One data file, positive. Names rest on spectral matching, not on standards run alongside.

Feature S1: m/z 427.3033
70.0651 14 C4H8N+
72.0806 4
82.0651 8 C5H8N+
86.0964 100 C5H12N+
97.0757 2 C5H9N2+
98.0839 5
99.0917 80 C5H11N2+
100.0756 12 C5H10NO+
101.0598 2
111.0438 2
116.0705 7
120.0810 4
124.0870 2 C6H10N3+
128.1071 8 C7H14NO+
129.0547 3
136.0759 6
141.1138 13 C6H13N4+
142.0976 10 C6H12N3O+
167.1546 4 C10H19N2+
169.1341 10
171.1490 2
183.1493 3
192.1489 2
195.1495 11 C11H19N2O+
197.1288 4
211.1454 2
212.1765 13 C11H22N3O+
220.1464 2
237.1715 7 C12H21N4O+ loss of C8H18N2O3
254.1990 2
255.1792 2
269.1900 2
367.2722 12
409.2950 21
409.3458 2
427.3049 17 precursor
Which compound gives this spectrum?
Neutral formula C20H38N6O4 ([M+H]+); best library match leupeptin, SMILES CC(=O)NC(CC(C)C)C(=O)NC(CC(C)C)C(=O)NC(C=O)CCCN=C(N)N. No standard was run, so an isomer is possible. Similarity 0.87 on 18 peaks. Retention 4.1 min.

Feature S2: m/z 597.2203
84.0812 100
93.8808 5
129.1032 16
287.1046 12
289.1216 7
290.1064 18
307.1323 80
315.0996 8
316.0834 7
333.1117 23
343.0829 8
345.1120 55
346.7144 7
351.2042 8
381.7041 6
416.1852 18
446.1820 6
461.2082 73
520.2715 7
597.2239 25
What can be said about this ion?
Unassigned. Retention 4.2 min.

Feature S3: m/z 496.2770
70.0651 100 C4H8N+
72.0807 2
86.0963 3
115.0865 2
169.0611 1
183.0766 7 C8H11N2O3+
183.1492 38 C10H19N2O+
211.1442 3
238.1188 4
266.1137 19 C12H16N3O4+
328.2230 3
351.2026 51 C17H27N4O4+ loss of C6H11NO3
379.1978 6 C18H27N4O5+ loss of C5H11NO2
Best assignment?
Ion C23H38N5O7+, likely [M+H]+ of C23H37N5O7; structure open. Retention 4.2 min.
Ranked candidates for C23H37N5O7 [M+H]+: CCC(C)C(NC(=O)C1CCCN1C(=O)CNC(=O)C1CCC(=O)N1)C(=O)NC(C(=O)O)C(C)C (in silico), p=0.08 | CC(C)CC(NC(=O)C1CCCN1C(=O)CNC(=O)C1CCC(=O)N1)C(=O)NC(C(=O)O)C(C)C (in silico), p=0.06 | something else, p=0.86

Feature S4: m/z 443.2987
70.0651 19 C4H8N+
72.0807 1
86.0964 100 C5H12N+
112.0870 3
113.0716 1
115.0866 8 C5H11N2O+
116.0706 12 C5H10NO2+
128.1070 8 C7H14NO+
130.0974 4
133.0974 2
156.1133 24 C7H14N3O+
157.1082 2
158.0926 23 C6H12N3O2+
175.1192 76 C6H15N4O2+
183.1495 1
199.1804 1
228.1713 2
229.1553 1
251.1756 1
253.1673 1
254.1491 1
269.1851 2
271.1771 29 C12H23N4O3+ loss of C8H16N2O2
288.2032 3
443.2979 51 precursor
What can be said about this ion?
Ion C20H39N6O5+, likely [M+H]+ of C20H38N6O5; structure open. Retention 4.3 min.
Ranked candidates for C20H38N6O5 [M+H]+: Leupeptin acid, CC(=O)NC(CC(C)C)C(=O)NC(CC(C)C)C(=O)NC(CCCN=C(N)N)C(=O)O, p=0.30 | something else, p=0.70

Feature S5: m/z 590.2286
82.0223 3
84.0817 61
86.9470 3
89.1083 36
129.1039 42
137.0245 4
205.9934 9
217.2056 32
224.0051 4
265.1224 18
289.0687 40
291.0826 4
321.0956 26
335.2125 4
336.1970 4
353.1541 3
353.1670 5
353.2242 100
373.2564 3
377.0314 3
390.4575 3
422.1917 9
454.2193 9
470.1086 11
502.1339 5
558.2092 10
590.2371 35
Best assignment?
Not annotated. Retention 4.4 min.

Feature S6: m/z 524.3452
70.0650 61 C4H8N+
72.0806 13 C4H10N+
86.0962 11 C5H12N+
87.9384 4
116.0704 22 C5H10NO2+
169.1337 100 C9H17N2O+
183.9197 3
185.1651 20 C10H21N2O+
197.1288 76 C10H17N2O2+
213.0282 4
213.1606 19 C11H21N2O2+
215.1411 5
296.1997 5
310.2137 15
312.1931 30 C17H28O5+•
409.2826 8
Annotation?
Ion C26H46N5O6+, likely [M+H]+ of C26H45N5O6; structure open. Class: Polypeptides. Retention 4.4 min.
Ranked candidates for C26H45N5O6 [M+H]+: CC(C)CC(NC(=O)C(N)C(C)C)C(=O)N1CCCC1C(=O)NC(C(=O)N1CCCC1C(=O)O)C(C)C, p=0.57 | CCC(C)C(NC(=O)C(N)C(C)C)C(=O)N1CCCC1C(=O)NC(C(=O)N1CCCC1C(=O)O)C(C)C (in silico), p=0.03 | something else, p=0.40

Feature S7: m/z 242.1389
55.0542 14 C4H7+ loss of C8H13NO4
56.0494 2
57.0334 5 C3H5O+ loss of C9H15NO3
57.0698 1
67.0542 1
69.0334 4 C4H5O+ loss of C8H15NO3
70.0650 8 C4H8N+ loss of C8H12O4
71.0490 13 C4H7O+ loss of C8H13NO3
80.0494 1
81.0334 8 C5H5O+ loss of C7H15NO3
81.0698 6 C6H9+ loss of C6H11NO4
83.0491 1
83.0854 4
93.0698 1
96.0442 2
96.0805 1
98.0600 100 C5H8NO+ loss of C7H12O3
98.0963 7 C6H12N+ loss of C6H8O4
99.0440 38 C5H7O2+ loss of C7H13NO2
99.0804 23 C6H11O+ loss of C6H9NO3
108.0807 7 C7H10N+ loss of C5H10O4
109.0647 3
111.0804 5 C7H11O+ loss of C5H9NO3
122.0963 3
126.0914 44 C7H12NO+ loss of C5H8O3
127.0753 6 C7H11O2+ loss of C5H9NO2
136.1121 3
137.0602 2
144.1020 4 C7H14NO2+ loss of C5H6O2
150.0915 14 C9H12NO+ loss of C3H8O3
150.1279 4
164.1068 2
178.1231 16 C11H16NO+ loss of CH2O2 + H2O
206.1181 5 C12H16NO2+ loss of 2 H2O
224.1291 6 C12H18NO3+ loss of H2O
242.1394 14 precursor
What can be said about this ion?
Ion formula C12H20NO4+; adduct and structure open. Retention 4.4 min.

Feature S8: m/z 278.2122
58.0651 26 C3H8N+
91.0542 100 C7H7+ loss of C10H21NO2
186.1494 23 C10H20NO2+ loss of C7H8
278.2130 15 precursor
What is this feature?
Ion C17H28NO2+, likely [M]+ of C17H28NO2; structure open. Class: Benzene and substituted derivatives. Retention 4.5 min.
Ranked candidates for C17H28NO2 [M]+: C[N+](C)(CCCCCCCC(=O)O)Cc1ccccc1 (in silico), p=0.24 | something else, p=0.76

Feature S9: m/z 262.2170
58.0650 25 C3H8N+
70.0650 2
91.0540 100 C7H7+ loss of C10H21NO
130.0646 1
170.1541 25 C10H20NO+ loss of C7H8
262.2172 14 precursor
Which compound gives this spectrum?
Ion formula C17H28NO+; adduct and structure open. Class: Benzene and substituted derivatives. Retention 4.5 min.

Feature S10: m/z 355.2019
117.0699 2 C9H9+
130.0652 1 C9H8N+ indolylmethyl (quinolinium)
134.0965 2 C9H12N+
144.0807 100 C10H10N+
158.0966 1 C11H12N+ loss of C10H15NO3
162.0914 2 C10H12NO+ loss of C11H15NO2
180.1021 1 C10H14NO2+ loss of C11H13NO
194.1176 2 C11H16NO2+ loss of C10H11NO
212.1283 30 C11H18NO3+ loss of C10H9N
224.1285 5 C12H18NO3+ loss of C9H9N
355.2014 23 precursor
Identity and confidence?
Putatively Yohimbine (C21H26N2O3, [M+H]+): COC(=O)C1C(O)CCC2CN3CCc4c([nH]c5ccccc45)C3CC21. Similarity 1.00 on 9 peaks. Retention 4.6 min.

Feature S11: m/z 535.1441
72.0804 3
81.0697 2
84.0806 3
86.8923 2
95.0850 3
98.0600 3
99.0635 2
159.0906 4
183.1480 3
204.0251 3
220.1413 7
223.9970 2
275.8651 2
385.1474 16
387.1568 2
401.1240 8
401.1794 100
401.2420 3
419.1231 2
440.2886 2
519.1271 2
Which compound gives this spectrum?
Unknown. Retention 4.7 min.

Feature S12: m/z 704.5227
81.0710 10
83.0867 6
85.1024 2
93.0712 2
95.0869 14
97.1026 5
107.0870 2
109.1028 6
111.1184 1
121.1030 3
123.1186 3
135.1190 4
137.1346 2
149.1349 2
233.2304 2
239.2413 2
251.2416 2
282.2851 1
294.2849 4
313.2801 3
325.2802 3
563.3581 3
563.4066 3
563.5145 100 C33H72O4P+ loss of C5H3NO4
What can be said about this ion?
Ion formula C38H75NO8P+; adduct and structure open. Class: Glycerophospholipids. Retention 4.8 min.

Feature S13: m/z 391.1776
130.0652 36 C9H8N+ indolylmethyl (quinolinium)
132.0808 18 C9H10N+ (piece *Cc1c[nH]c2ccccc12)
144.0809 13 C10H10N+
146.0602 1 C9H8NO+
149.0235 4 C8H5O3+
159.0918 100 C10H11N2+ tryptophan immonium
169.0762 1 C11H9N2+
170.0603 28 C11H8NO+
171.0920 2 C11H11N2+
188.0708 9 C11H10NO2+ (piece *C(Cc1c[nH]c2ccccc12)C(=O)O)
205.0974 2 C11H13N2O2+ (piece *NC(Cc1c[nH]c2ccccc12)C(=O)O)
215.0819 5 C12H11N2O2+ loss of C10H12N2O
217.0974 7 C12H13N2O2+ loss of C10H10N2O
243.0767 3 C13H11N2O3+ loss of C9H12N2
245.0924 37 C13H13N2O3+ loss of C9H10N2
257.0921 1 C14H13N2O3+ loss of C8H10N2
283.1239 1 C20H15N2+ loss of C2H8N2O3
285.1027 1 C19H13N2O+ loss of C3H10N2O2
374.1505 2 C22H20N3O3+ loss of NH3
Annotation?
Neutral formula C22H22N4O3 ([M+H]+); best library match H-trp-trp-oh, SMILES NC(Cc1c[nH]c2ccccc12)C(=O)NC(Cc1c[nH]c2ccccc12)C(=O)O. (Carboxylic acids and derivatives). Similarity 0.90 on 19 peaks. Retention 4.9 min.

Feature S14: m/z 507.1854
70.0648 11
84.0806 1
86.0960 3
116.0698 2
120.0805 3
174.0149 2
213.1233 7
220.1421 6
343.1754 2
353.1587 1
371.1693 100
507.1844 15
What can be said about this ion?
Not annotated. Retention 4.9 min.

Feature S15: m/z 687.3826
86.0965 3
116.0705 20 C5H10NO2+
166.0610 2
183.1493 72 C10H19N2O+
211.1443 59 C11H19N2O2+
211.1658 4 C9H19N6+
221.1036 37 C10H13N4O2+
229.1546 5 C11H21N2O3+
248.1443 2
249.0986 100 C11H13N4O3+
250.9404 2
324.2290 3
326.2078 48
331.1765 4
334.1871 6
355.0901 11 C14H11N8O4+
362.1824 82 C17H24N5O4+
362.2341 3
376.1991 6
382.6848 2
439.2954 3
459.2346 20 C22H31N6O5+
544.3230 13 C27H42N7O5+ loss of C6H9NO3
572.3192 40 C28H42N7O6+ loss of C5H9NO2
687.3806 7 precursor
Which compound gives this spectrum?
Ion C33H51N8O8+, likely [M+H]+ of C33H50N8O8; structure open. Class: Polypeptides. Retention 4.9 min.
Ranked candidates for C33H50N8O8 [M+H]+: CC(C)CC(NC(=O)C1CCCN1C(=O)C(CC(C)C)NC(=O)C(Cc1cnc[nH]1)NC(=O)C1CCC(=O)N1)C(=O)N1CCCC1C(=O)O (in silico), p=0.07 | CCC(C)C(NC(=O)C1CCCN1C(=O)C(CC(C)C)NC(=O)C(Cc1cnc[nH]1)NC(=O)C1CCC(=O)N1)C(=O)N1CCCC1C(=O)O (in silico), p=0.05 | something else, p=0.88

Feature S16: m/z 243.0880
103.0543 1 C8H7+ loss of C4H4N4O2
118.0651 1 C8H8N+ loss of C4H3N3O2
130.0651 2 C9H8N+ loss of C3H3N3O2
145.0760 7 C9H9N2+ loss of C3H2N2O2
157.0633 1
170.0713 6 C10H8N3+ loss of C2H3NO2
172.0869 100 C10H10N3+ loss of C2HNO2
174.1026 3
190.0975 5
198.0662 19 C11H8N3O+ loss of CH3NO
200.0819 8 C11H10N3O+ loss of HNCO
216.0769 46 C11H10N3O2+ loss of HCN
218.0922 1
243.0878 70 precursor
Identity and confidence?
[M+H]+ of lumichrome (C12H10N4O2); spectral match. n1c(O)nc(O)c2nc3cc(C)c(C)cc3nc12. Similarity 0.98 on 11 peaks. Retention 4.9 min.

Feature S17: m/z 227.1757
55.0543 5 C4H7+ loss of C8H16N2O2
55.9344 2
56.0496 1
57.0335 1
57.0699 3
67.0543 5 C5H7+ loss of C7H16N2O2
68.0494 8 C4H6N+ loss of C8H17NO2
69.0698 10 C5H9+ loss of C7H14N2O2
70.0651 20 C4H8N+ loss of C8H15NO2
71.0856 1
72.0445 4 C3H6NO+ loss of C9H17NO
72.9370 2
79.0543 2
81.0699 5 C6H9+ loss of C6H14N2O2
83.0603 2
84.0444 24 C4H6NO+ loss of C8H17NO
86.0601 12 C4H8NO+ loss of C8H15NO
86.0965 100 C5H12N+ loss of C7H11NO2
90.9477 3
91.0542 1
93.0700 4
95.0855 5 C7H11+ loss of C5H12N2O2
98.0965 3
107.0857 3
109.1014 2
111.0804 2
114.0551 3
114.0915 6 C6H12NO+ loss of C6H11NO
116.0708 14 C5H10NO2+ loss of C7H13N
123.0813 1
132.9588 1
153.0908 2
154.1596 6 C10H20N+ loss of C2H3NO2
182.1546 3
199.1813 2
227.1774 2 precursor
What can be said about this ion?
Ion C12H23N2O2+, likely [M+H]+ of C12H22N2O2; structure open. Retention 5.0 min.
Ranked candidates for C12H22N2O2 [M+H]+: Cyclo(L-leucyl-leucyl), CC(C)CC1NC(=O)C(CC(C)C)NC1=O, p=0.31 | Cyclo-(Leu-Ile), CCC(C)C1N=C(O)C(CC(C)C)N=C1O, p=0.14 | cyclo(L-isoleucyl-isoleucyl), CCC(C)C1NC(=O)C(C(C)CC)NC1=O, p=0.04 | something else, p=0.51

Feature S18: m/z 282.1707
58.0650 2
59.0491 2
69.0697 3
70.0650 25 C4H8N+
71.0490 13 C4H7O+
79.0541 3
81.0334 3
81.0697 6 C6H9+
82.0649 1
83.0490 2
83.0854 3
85.0647 2
96.0807 2
97.0647 9 C6H9O+ loss of C9H15NO3
97.1010 3
98.0599 69 C5H8NO+ loss of C10H16O3
98.0963 2
99.0439 100 C5H7O2+ loss of C10H17NO2
107.0855 12 C8H11+ loss of C7H13NO4
108.0807 2
109.0647 2
110.0964 2
111.0804 2
116.0705 3
122.0964 19 C8H12N+ loss of C7H12O4
124.1121 26 C8H14N+ loss of C7H10O4
125.0961 62 C8H13O+ loss of C7H11NO3
138.0916 2
141.0910 1
142.1227 24 C8H16NO+ loss of C7H8O3
150.0916 18 C9H12NO+ loss of C6H12O3
176.1437 2
194.1544 2
222.1498 5 C13H20NO2+ loss of C2H4O2
240.1604 3
282.1716 7 precursor
What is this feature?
Ion formula C15H24NO4+; adduct and structure open. Retention 5.0 min.

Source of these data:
Species: Burkholderia
Acquired on: Orbitrap ID-X
Study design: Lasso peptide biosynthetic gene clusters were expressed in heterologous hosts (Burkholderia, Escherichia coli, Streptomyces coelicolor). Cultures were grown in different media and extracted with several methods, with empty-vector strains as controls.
Method: Orbitrap ID-X LC-MS/MS
Medium: M9
Extract: butanol
Project: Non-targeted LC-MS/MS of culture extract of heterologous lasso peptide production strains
